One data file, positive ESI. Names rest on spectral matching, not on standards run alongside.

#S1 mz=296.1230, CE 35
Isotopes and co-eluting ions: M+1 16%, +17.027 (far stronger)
70.0648 100.0 (C4H8N+) / 114.0544 11.2 (C5H8NO2+) / 142.0495 12.0 (C6H8NO3+) / 156.8255 8.2 / 159.8946 10.0
Interpretation: The ion is C13H18N3O5+. Eluted at 7.7 min.

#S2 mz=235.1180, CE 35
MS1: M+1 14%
62.9273 4.0 / 70.0647 15.3 (C4H8N+) / 72.0360 4.8 / 82.0520 10.7 / 86.0960 7.1 / 93.0440 5.4 (C5H5N2+) / 110.0706 77.1 (C5H8N3+) / 162.1021 6.5 (C9H12N3+ (C2H3NO2 lost)) / 166.0605 7.6 (C7H8N3O2+ (C4H7N lost)) / 232.9951 4.4 / 235.1179 100.0 (C11H15N4O2+ (precursor))
Interpretation: Formula C11H14N4O2, ion [M+H]+. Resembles Cyclo(his-pro) (O=C1NC(Cc2cnc[nH]2)C(=O)N2CCCC12) but not peak for peak; possibly an isomer. Belongs to Organic acids and derivatives / Carboxylic acids and derivatives. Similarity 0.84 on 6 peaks. Eluted at 7.8 min.

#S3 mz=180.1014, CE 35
51.0040 2.9 / 80.8904 3.3 / 81.0798 3.6 / 120.0801 3.2 (C8H10N+ (C2H4O2 lost)) / 121.0881 6.7 (C8H11N+•) / 134.0954 5.1 (C9H12N+ (CH2O2 lost)) / 135.1035 46.2 (C9H13N+•) / 162.0904 5.4 (C10H12NO+ (H2O lost)) / 180.1011 100.0 (C10H14NO2+ (precursor))
Interpretation: Ion C10H14NO2+, likely [M+H]+ of C10H13NO2; structure open. Eluted at 7.8 min.
Chance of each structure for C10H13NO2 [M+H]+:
N-Methylphenylalanine, CNC(Cc1ccccc1)C(=O)O, p=0.20
other, p=0.80

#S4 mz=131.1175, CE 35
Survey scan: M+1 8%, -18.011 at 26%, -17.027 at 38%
58.0282 15.3 (C2H4NO+ (C4H11N lost)) / 58.0647 13.9 (C3H8N+ (C3H7NO lost)) / 69.0695 80.3 (C5H9+ (CH6N2O lost)) / 86.0595 35.5 (C4H8NO+ (C2H7N lost)) / 86.0624 11.6 / 86.0959 100.0 (C5H12N+ (CH3NO lost)) / 88.1116 16.5 (C5H14N+ (HNCO lost)) / 114.0908 57.0 (C6H12NO+ (NH3 lost)) / 131.1171 29.6 (C6H15N2O+ (precursor))
Interpretation: Ion C6H15N2O+, likely [M+H]+ of C6H14N2O; structure open. Class: Carboxylic acids and derivatives. Eluted at 7.8 min.
Chance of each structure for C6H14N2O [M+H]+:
N-(5-aminopentyl)formamide, NCCCCCNC=O, p=0.34
other, p=0.66

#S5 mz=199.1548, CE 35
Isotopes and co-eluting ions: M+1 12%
55.0539 15.2 (C4H7+) / 58.9574 3.1 / 70.0648 3.9 (C4H8N+) / 72.0439 4.2 (C3H6NO+) / 72.0803 15.5 (C4H10N+) / 73.0392 5.1 (C2H5N2O+) / 74.0959 46.6 (C4H12N+) / 85.0755 43.7 (C4H9N2+) / 98.0595 9.8 (C5H8NO+) / 100.0751 11.1 (C5H10NO+ (C4H9N3 lost)) / 115.0859 16.4 (C5H11N2O+ (C4H8N2 lost)) / 138.1535 3.1 / 140.9338 3.2 / 169.8726 2.9 / 182.1279 35.6 (C9H16N3O+ (NH3 lost)) / 199.1544 100.0 (C9H19N4O+ (precursor))
Interpretation: Ion C9H19N4O+, likely [M+H]+ of C9H18N4O; structure open. Eluted at 7.8 min.

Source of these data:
Sample origin: Homo sapiens
Mass spectrometer: Obitrap ID-X Tribrid
Study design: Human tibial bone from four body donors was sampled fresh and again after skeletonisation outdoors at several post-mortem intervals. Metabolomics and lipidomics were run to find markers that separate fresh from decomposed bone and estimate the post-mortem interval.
Method: HILIC, positive ESI, metabolomics
Time: 2-10 days (fresh, pre-placement)
Decomposition stage: Fresh
Material: tibial bone
Clinical group: deceased body donor
Project: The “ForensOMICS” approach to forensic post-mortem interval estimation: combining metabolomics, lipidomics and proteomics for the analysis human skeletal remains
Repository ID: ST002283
